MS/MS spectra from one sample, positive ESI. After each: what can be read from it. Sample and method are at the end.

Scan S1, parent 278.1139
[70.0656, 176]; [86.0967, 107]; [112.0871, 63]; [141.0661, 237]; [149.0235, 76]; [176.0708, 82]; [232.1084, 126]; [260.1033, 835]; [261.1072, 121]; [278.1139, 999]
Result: The ion is C13H16N3O4+. RT 1.7 min.
Fragment ions: m/z 70.0656 C4H8N+ | m/z 86.0967 C5H12N+ | m/z 112.0871 C5H10N3+ | m/z 141.0661 C6H9N2O2+ | m/z 149.0235 C8H5O3+ | m/z 176.0708 C10H10NO2+ | m/z 232.1084 C12H14N3O2+ | m/z 260.1033 C13H14N3O3+ | m/z 278.1139 C13H16N3O4+ (precursor)

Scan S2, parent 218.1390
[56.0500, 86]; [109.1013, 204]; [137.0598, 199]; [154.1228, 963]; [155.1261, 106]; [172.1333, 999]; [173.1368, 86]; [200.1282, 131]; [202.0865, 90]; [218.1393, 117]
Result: The ion is C10H20NO4+. RT 1.2 min.
Fragment ions: m/z 56.0500 C3H6N+ | m/z 109.1013 C8H13+ | m/z 137.0598 C8H9O2+ | m/z 154.1228 C9H16NO+ | m/z 172.1333 C9H18NO2+ | m/z 200.1282 C10H18NO3+ | m/z 218.1393 C10H20NO4+ (precursor)

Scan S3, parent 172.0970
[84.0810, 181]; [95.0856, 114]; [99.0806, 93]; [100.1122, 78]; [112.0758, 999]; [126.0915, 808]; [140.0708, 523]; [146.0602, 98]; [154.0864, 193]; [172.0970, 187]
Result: C8H14NO3+; most likely C8H13NO3 as [M+H]+. No structure assigned. RT 1.5 min.
Fragment ions: m/z 84.0810 C5H10N+ | m/z 95.0856 C7H11+ | m/z 99.0806 C6H11O+ | m/z 100.1122 C6H14N+ | m/z 112.0758 C6H10NO+ | m/z 126.0915 C7H12NO+ | m/z 140.0708 C7H10NO2+ | m/z 154.0864 C8H12NO2+ | m/z 172.0970 C8H14NO3+ (precursor)

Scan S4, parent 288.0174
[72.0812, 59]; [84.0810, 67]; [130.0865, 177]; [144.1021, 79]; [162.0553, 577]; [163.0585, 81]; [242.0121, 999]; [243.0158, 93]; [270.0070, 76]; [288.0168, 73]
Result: C10H10NO7S+; most likely C10H9NO7S as [M+H]+. No structure assigned. RT 1.2 min.
Fragment ions: m/z 162.0553 C9H8NO2+ | m/z 242.0121 C9H8NO5S+ | m/z 270.0070 C10H8NO6S+ | m/z 288.0168 C10H10NO7S+ (precursor)
Chance of each structure for C10H9NO7S [M+H]+: O=C(O)CC1C(=O)Nc2ccc(OS(=O)(=O)O)cc21 (in silico), p=11% | other, p=89%

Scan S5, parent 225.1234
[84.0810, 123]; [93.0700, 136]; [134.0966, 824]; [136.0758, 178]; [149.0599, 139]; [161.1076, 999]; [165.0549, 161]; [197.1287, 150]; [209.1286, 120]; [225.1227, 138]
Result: C11H17N2O3+; most likely C11H16N2O3 as [M+H]+. No structure assigned. Likely class: Carboxylic acids and derivatives. RT 1.3 min.
Fragment ions: m/z 84.0810 C5H10N+ | m/z 93.0700 C7H9+ | m/z 134.0966 C9H12N+ | m/z 136.0758 C8H10NO+ | m/z 149.0599 C9H9O2+ | m/z 161.1076 C10H13N2+ | m/z 165.0549 C9H9O3+ | m/z 197.1287 C10H17N2O2+ | m/z 225.1227 C11H17N2O3+ (precursor)
Chance of each structure for C11H16N2O3 [M+H]+: 2-amino-6-(2-formylpyrrol-1-yl)hexanoic acid, NC(CCCCn1cccc1C=O)C(=O)O, p=20% | O=CNC(CCCCn1cccc1)C(=O)O (in silico), p=5% | other, p=75%

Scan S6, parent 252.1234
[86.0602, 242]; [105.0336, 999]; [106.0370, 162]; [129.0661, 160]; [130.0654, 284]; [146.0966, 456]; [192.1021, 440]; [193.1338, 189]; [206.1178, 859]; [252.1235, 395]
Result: C13H18NO4+; most likely C13H17NO4 as [M+H]+. No structure assigned. RT 1.5 min.
Fragment ions: m/z 86.0602 C4H8NO+ | m/z 105.0336 C7H5O+ | m/z 130.0654 C9H8N+ | m/z 146.0966 C10H12N+ | m/z 192.1021 C11H14NO2+ | m/z 206.1178 C12H16NO2+ | m/z 252.1235 C13H18NO4+ (precursor)

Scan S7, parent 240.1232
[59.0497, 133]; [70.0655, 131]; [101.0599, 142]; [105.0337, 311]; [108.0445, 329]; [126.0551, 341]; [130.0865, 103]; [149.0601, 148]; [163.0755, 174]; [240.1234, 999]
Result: Best ion formula, uncertain: C12H18NO4+. RT 1.5 min.
Fragment ions: m/z 59.0497 C3H7O+ | m/z 70.0655 C4H8N+ | m/z 101.0599 C5H9O2+ | m/z 105.0337 C7H5O+ | m/z 108.0445 C6H6NO+ | m/z 126.0551 C6H8NO2+ | m/z 130.0865 C6H12NO2+ | m/z 149.0601 C9H9O2+ | m/z 163.0755 C10H11O2+ | m/z 240.1234 C12H18NO4+ (precursor)

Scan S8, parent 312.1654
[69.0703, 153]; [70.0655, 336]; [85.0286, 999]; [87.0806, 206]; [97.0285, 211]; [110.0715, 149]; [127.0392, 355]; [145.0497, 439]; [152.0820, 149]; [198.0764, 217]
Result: The ion is C12H26NO8+. RT 1.7 min.
Fragment ions: m/z 69.0703 C5H9+ | m/z 85.0286 C4H5O2+ | m/z 87.0806 C5H11O+ | m/z 97.0285 C5H5O2+ | m/z 127.0392 C6H7O3+ | m/z 145.0497 C6H9O4+ | m/z 198.0764 C9H12NO4+

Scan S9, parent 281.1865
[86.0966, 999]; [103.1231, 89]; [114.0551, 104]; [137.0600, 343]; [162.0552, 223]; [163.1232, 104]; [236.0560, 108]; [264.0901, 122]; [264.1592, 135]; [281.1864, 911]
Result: C15H25N2O3+; most likely C15H24N2O3 as [M+H]+. No structure assigned. RT 1.2 min.
Fragment ions: m/z 86.0966 C5H12N+ | m/z 103.1231 C5H15N2+ | m/z 114.0551 C5H8NO2+ | m/z 137.0600 C8H9O2+ | m/z 163.1232 C10H15N2+ | m/z 264.1592 C15H22NO3+ | m/z 281.1864 C15H25N2O3+ (precursor)
Chance of each structure for C15H24N2O3 [M+H]+: COc1cc(CCC(=O)NCCCCCN)ccc1O (in silico), p=19% | other, p=81%

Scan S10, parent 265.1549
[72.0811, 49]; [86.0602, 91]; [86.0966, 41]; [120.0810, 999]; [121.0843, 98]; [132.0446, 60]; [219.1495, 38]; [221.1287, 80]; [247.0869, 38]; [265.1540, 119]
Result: C14H20N2O3, [M+H]+: Phenylalanylvaline or an isomer (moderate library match). CC(C)C(NC(=O)C(N)Cc1ccccc1)C(=O)O. RT 1.6 min.
Fragment ions: m/z 72.0811 C4H10N+ | m/z 86.0966 C5H12N+ | m/z 120.0810 C8H10N+ | m/z 219.1495 C13H19N2O+ | m/z 265.1540 C14H21N2O3+ (precursor)

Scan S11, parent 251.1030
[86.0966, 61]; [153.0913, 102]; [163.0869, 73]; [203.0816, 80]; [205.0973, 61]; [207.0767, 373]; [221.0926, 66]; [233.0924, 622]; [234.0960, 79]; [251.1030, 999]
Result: The ion is C12H15N2O4+. RT 1.7 min.
Fragment ions: m/z 153.0913 C9H13O2+ | m/z 163.0869 C9H11N2O+ | m/z 203.0816 C11H11N2O2+ | m/z 205.0973 C11H13N2O2+ | m/z 207.0767 C10H11N2O3+ | m/z 221.0926 C11H13N2O3+ | m/z 233.0924 C12H13N2O3+ | m/z 251.1030 C12H15N2O4+ (precursor)

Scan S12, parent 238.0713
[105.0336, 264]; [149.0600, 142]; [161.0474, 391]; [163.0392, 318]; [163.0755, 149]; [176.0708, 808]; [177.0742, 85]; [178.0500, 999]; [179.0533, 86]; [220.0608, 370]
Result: C11H12NO5+; most likely C11H11NO5 as [M+H]+. No structure assigned. RT 1.6 min.
Fragment ions: m/z 105.0336 C7H5O+ | m/z 149.0600 C9H9O2+ | m/z 161.0474 C9H7NO2+• | m/z 163.0392 C9H7O3+ | m/z 163.0755 C10H11O2+ | m/z 176.0708 C10H10NO2+ | m/z 178.0500 C9H8NO3+ | m/z 220.0608 C11H10NO4+

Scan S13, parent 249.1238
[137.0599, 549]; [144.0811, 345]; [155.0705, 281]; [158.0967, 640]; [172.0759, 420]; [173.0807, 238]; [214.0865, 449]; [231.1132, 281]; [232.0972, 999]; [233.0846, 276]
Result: The ion is C13H17N2O3+. RT 1.3 min.
Fragment ions: m/z 137.0599 C8H9O2+ | m/z 144.0811 C10H10N+ | m/z 155.0705 C8H11O3+ | m/z 158.0967 C11H12N+ | m/z 172.0759 C11H10NO+ | m/z 214.0865 C13H12NO2+ | m/z 231.1132 C13H15N2O2+ | m/z 232.0972 C13H14NO3+

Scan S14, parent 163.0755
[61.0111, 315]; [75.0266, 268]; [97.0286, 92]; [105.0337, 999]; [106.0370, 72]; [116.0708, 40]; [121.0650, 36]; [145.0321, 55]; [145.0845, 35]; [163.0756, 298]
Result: C10H11O2+; most likely C10H10O2 as [M+H]+. No structure assigned. RT 1.5 min.
Fragment ions: m/z 97.0286 C5H5O2+ | m/z 105.0337 C7H5O+ | m/z 163.0756 C10H11O2+ (precursor)
Chance of each structure: Allyl benzoate, C=CCOC(=O)c1ccccc1 as [M+H]+, p=13% | Benzoylacetone, CC(=O)CC(=O)c1ccccc1 as [M+H]+, p=8% | CC(C)C(=O)c1ccc(O)c(O)c1 as [M+H-H2O]+, p=7% | other, p=72%

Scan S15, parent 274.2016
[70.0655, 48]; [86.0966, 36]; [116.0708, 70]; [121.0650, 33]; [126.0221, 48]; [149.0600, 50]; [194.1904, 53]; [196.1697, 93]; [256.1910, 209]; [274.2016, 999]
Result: C14H28NO4+; most likely C14H27NO4 as [M+H]+. No structure assigned. RT 1.1 min.
Fragment ions: m/z 70.0655 C4H8N+ | m/z 86.0966 C5H12N+ | m/z 116.0708 C5H10NO2+ | m/z 121.0650 C8H9O+ | m/z 149.0600 C9H9O2+ | m/z 194.1904 C13H24N+ | m/z 196.1697 C12H22NO+ | m/z 256.1910 C14H26NO3+ | m/z 274.2016 C14H28NO4+ (precursor)
Chance of each structure for C14H27NO4 [M+H]+: CC1NC(CCCCCC(O)CC(=O)O)CCC1O (in silico), p=12% | CCCC(O)CC1CCCC(CC(O)CC(=O)O)N1 (in silico), p=3% | other, p=85%

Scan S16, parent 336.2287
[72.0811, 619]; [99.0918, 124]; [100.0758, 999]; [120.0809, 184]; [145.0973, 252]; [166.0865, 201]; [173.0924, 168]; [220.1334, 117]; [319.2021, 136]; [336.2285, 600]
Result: C18H30N3O3+; most likely C18H29N3O3 as [M+H]+. No structure assigned. RT 1.7 min.
Fragment ions: m/z 72.0811 C4H10N+ | m/z 99.0918 C5H11N2+ | m/z 100.0758 C5H10NO+ | m/z 120.0809 C8H10N+ | m/z 145.0973 C6H13N2O2+ | m/z 166.0865 C9H12NO2+ | m/z 173.0924 C7H13N2O3+ | m/z 220.1334 C13H18NO2+ | m/z 319.2021 C18H27N2O3+ | m/z 336.2285 C18H30N3O3+ (precursor)
Chance of each structure for C18H29N3O3 [M+H]+: CC(=O)NCCCNCCCCNC(=O)CCc1ccc(O)cc1 (in silico), p=13% | other, p=87%

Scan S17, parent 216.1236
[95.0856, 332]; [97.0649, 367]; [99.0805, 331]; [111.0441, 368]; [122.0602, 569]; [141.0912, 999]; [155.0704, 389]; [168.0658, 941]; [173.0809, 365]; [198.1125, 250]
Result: C10H18NO4+; most likely C10H17NO4 as [M+H]+. No structure assigned. RT 1.4 min.
Fragment ions: m/z 95.0856 C7H11+ | m/z 97.0649 C6H9O+ | m/z 99.0805 C6H11O+ | m/z 111.0441 C6H7O2+ | m/z 122.0602 C7H8NO+ | m/z 141.0912 C8H13O2+ | m/z 155.0704 C8H11O3+ | m/z 168.0658 C8H10NO3+ | m/z 173.0809 C8H13O4+ | m/z 198.1125 C10H16NO3+

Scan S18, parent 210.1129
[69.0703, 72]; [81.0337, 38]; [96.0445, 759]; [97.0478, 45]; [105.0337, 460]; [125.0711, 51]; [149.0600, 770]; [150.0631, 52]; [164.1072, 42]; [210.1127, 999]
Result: The ion is C11H16NO3+. RT 1.3 min.
Fragment ions: m/z 69.0703 C5H9+ | m/z 81.0337 C5H5O+ | m/z 96.0445 C5H6NO+ | m/z 105.0337 C7H5O+ | m/z 149.0600 C9H9O2+ | m/z 164.1072 C10H14NO+ | m/z 210.1127 C11H16NO3+ (precursor)
Chance of each structure for C11H15NO3 [M+H]+: N,N-bis(2-hydroxyethyl)benzamide, O=C(c1ccccc1)N(CCO)CCO, p=22% | other, p=78%

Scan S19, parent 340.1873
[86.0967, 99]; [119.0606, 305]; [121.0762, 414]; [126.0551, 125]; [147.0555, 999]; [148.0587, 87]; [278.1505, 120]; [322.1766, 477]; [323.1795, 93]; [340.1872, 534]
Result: C16H26N3O5+; most likely C16H25N3O5 as [M+H]+. No structure assigned. RT 1.7 min.
Fragment ions: m/z 86.0967 C5H12N+ | m/z 119.0606 C7H7N2+ | m/z 121.0762 C7H9N2+ | m/z 126.0551 C6H8NO2+ | m/z 147.0555 C8H7N2O+ | m/z 278.1505 C14H20N3O3+ | m/z 322.1766 C16H24N3O4+ | m/z 340.1872 C16H26N3O5+ (precursor)

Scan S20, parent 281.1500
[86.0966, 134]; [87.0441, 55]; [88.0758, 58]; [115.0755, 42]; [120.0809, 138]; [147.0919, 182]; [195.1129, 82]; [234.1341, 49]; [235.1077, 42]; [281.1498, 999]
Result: Best ion formula, uncertain: C14H21N2O4+. RT 1.4 min.
Fragment ions: m/z 86.0966 C5H12N+ | m/z 87.0441 C4H7O2+ | m/z 88.0758 C4H10NO+ | m/z 115.0755 C6H11O2+ | m/z 120.0809 C8H10N+ | m/z 147.0919 C9H11N2+ | m/z 195.1129 C10H15N2O2+ | m/z 235.1077 C12H15N2O3+ | m/z 281.1498 C14H21N2O4+ (precursor)

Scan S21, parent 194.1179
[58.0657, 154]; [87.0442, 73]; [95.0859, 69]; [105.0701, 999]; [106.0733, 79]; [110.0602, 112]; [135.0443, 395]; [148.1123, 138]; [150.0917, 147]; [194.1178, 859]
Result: The ion is C11H16NO2+. RT 1.2 min.
Fragment ions: m/z 58.0657 C3H8N+ | m/z 87.0442 C4H7O2+ | m/z 95.0859 C7H11+ | m/z 105.0701 C8H9+ | m/z 110.0602 C6H8NO+ | m/z 135.0443 C8H7O2+ | m/z 148.1123 C10H14N+ | m/z 150.0917 C9H12NO+ | m/z 194.1178 C11H16NO2+ (precursor)

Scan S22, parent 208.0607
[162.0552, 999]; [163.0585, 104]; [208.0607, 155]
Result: C10H10NO4+; most likely C10H9NO4 as [M+H]+. No structure assigned. RT 1.7 min.
Fragment ions: m/z 162.0552 C9H8NO2+ | m/z 208.0607 C10H10NO4+ (precursor)

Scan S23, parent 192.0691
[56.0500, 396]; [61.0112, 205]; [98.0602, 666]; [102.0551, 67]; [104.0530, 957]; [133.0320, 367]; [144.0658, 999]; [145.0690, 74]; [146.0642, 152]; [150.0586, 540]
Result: [M+H]+, C7H13NO3S, CSCCC(NC(C)=O)C(=O)O, N-acetyl-dl-methionine [level 2] The spectrum does not separate it from CCCC(=O)NC(CS)C(=O)O. RT 1.1 min.
Fragment ions: m/z 56.0500 C3H6N+ | m/z 61.0112 C2H5S+ | m/z 98.0602 C5H8NO+ | m/z 102.0551 C4H8NO2+ | m/z 104.0530 C4H10NS+ | m/z 133.0320 C5H9O2S+ | m/z 144.0658 C6H10NO3+ | m/z 146.0642 C6H12NOS+ | m/z 150.0586 C5H12NO2S+

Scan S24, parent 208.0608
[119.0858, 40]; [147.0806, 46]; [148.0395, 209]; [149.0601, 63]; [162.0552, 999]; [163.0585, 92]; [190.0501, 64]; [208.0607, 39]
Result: The ion is C10H10NO4+. RT 1.3 min.
Fragment ions: m/z 148.0395 C8H6NO2+ | m/z 149.0601 C9H9O2+ | m/z 162.0552 C9H8NO2+ | m/z 190.0501 C10H8NO3+ | m/z 208.0607 C10H10NO4+ (precursor)

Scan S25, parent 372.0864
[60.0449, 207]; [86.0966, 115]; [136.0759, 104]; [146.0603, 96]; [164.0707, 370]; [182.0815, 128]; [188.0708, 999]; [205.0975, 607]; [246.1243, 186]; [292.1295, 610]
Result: C14H18N3O7S+; most likely C14H17N3O7S as [M+H]+. No structure assigned. RT 1.5 min.
Fragment ions: m/z 60.0449 C2H6NO+ | m/z 86.0966 C5H12N+ | m/z 136.0759 C8H10NO+ | m/z 146.0603 C9H8NO+ | m/z 164.0707 C9H10NO2+ | m/z 182.0815 C9H12NO3+ | m/z 188.0708 C11H10NO2+ | m/z 205.0975 C11H13N2O2+ | m/z 246.1243 C13H16N3O2+ | m/z 292.1295 C14H18N3O4+
Chance of each structure for C14H17N3O7S [M+H]+: NC(COS(=O)(=O)O)C(=O)NC(Cc1c[nH]c2ccccc12)C(=O)O (in silico), p=21% | other, p=79%

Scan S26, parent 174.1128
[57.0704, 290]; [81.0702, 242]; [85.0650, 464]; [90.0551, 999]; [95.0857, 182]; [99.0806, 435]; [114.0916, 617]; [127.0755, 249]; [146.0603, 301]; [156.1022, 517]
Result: C8H16NO3+; most likely C8H15NO3 as [M+H]+. No structure assigned. RT 1.4 min.
Fragment ions: m/z 57.0704 C4H9+ | m/z 81.0702 C6H9+ | m/z 85.0650 C5H9O+ | m/z 90.0551 C3H8NO2+ | m/z 95.0857 C7H11+ | m/z 99.0806 C6H11O+ | m/z 114.0916 C6H12NO+ | m/z 127.0755 C7H11O2+ | m/z 156.1022 C8H14NO2+
Chance of each structure for C8H15NO3 [M+H]+: 2-(pentanoylamino)propanoic acid, CCCCC(=O)NC(C)C(=O)O (in silico), p=10% | isovalerylalanine, CC(C)CC(=O)NC(C)C(=O)O, p=3% | other, p=87%

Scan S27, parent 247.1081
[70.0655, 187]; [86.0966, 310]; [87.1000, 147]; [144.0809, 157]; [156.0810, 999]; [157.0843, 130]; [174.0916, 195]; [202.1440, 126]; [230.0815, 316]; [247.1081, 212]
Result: The ion is C13H15N2O3+. RT 1.7 min.
Fragment ions: m/z 70.0655 C4H8N+ | m/z 144.0809 C10H10N+ | m/z 156.0810 C11H10N+ | m/z 174.0916 C11H12NO+ | m/z 230.0815 C13H12NO3+ | m/z 247.1081 C13H15N2O3+ (precursor)

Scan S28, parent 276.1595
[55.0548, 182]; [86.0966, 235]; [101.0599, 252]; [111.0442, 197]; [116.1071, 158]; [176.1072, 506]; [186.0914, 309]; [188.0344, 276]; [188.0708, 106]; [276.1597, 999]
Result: The ion is C16H22NO3+. RT 1.5 min.
Fragment ions: m/z 55.0548 C4H7+ | m/z 86.0966 C5H12N+ | m/z 101.0599 C5H9O2+ | m/z 111.0442 C6H7O2+ | m/z 116.1071 C6H14NO+ | m/z 176.1072 C11H14NO+ | m/z 186.0914 C12H12NO+ | m/z 188.0708 C11H10NO2+ | m/z 276.1597 C16H22NO3+ (precursor)

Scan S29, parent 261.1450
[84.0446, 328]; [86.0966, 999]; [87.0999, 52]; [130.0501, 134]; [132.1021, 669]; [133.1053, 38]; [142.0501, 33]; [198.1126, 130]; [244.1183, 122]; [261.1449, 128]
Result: Level 2: gamma-Glutamylleucine | C11H20N2O5 | [M+H]+ | CC(C)CC(N=C(O)CCC(N)C(=O)O)C(=O)O Regioisomers cannot be ruled out by MS2. RT 1.1 min.
Fragment ions: m/z 84.0446 C4H6NO+ | m/z 86.0966 C5H12N+ | m/z 130.0501 C5H8NO3+ | m/z 132.1021 C6H14NO2+ | m/z 142.0501 C6H8NO3+ | m/z 198.1126 C10H16NO3+ | m/z 244.1183 C11H18NO5+ | m/z 261.1449 C11H21N2O5+ (precursor)

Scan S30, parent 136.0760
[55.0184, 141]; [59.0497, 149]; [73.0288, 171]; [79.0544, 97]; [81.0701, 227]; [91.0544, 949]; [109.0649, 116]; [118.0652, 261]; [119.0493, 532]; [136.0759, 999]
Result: The ion is C8H10NO+. RT 1.2 min.
Fragment ions: m/z 55.0184 C3H3O+ | m/z 59.0497 C3H7O+ | m/z 79.0544 C6H7+ | m/z 81.0701 C6H9+ | m/z 91.0544 C7H7+ | m/z 109.0649 C7H9O+ | m/z 118.0652 C8H8N+ | m/z 119.0493 C8H7O+ | m/z 136.0759 C8H10NO+ (precursor)

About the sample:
Species: Mus musculus
Mass spectrometer: Q Exactive
Study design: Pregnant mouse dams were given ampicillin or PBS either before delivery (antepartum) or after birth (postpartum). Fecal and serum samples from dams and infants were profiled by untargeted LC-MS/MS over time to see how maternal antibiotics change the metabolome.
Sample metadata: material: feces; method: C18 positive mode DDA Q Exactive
Dataset: Maternal Infant Mouse Antibiotics
Keywords: antibiotics, milk
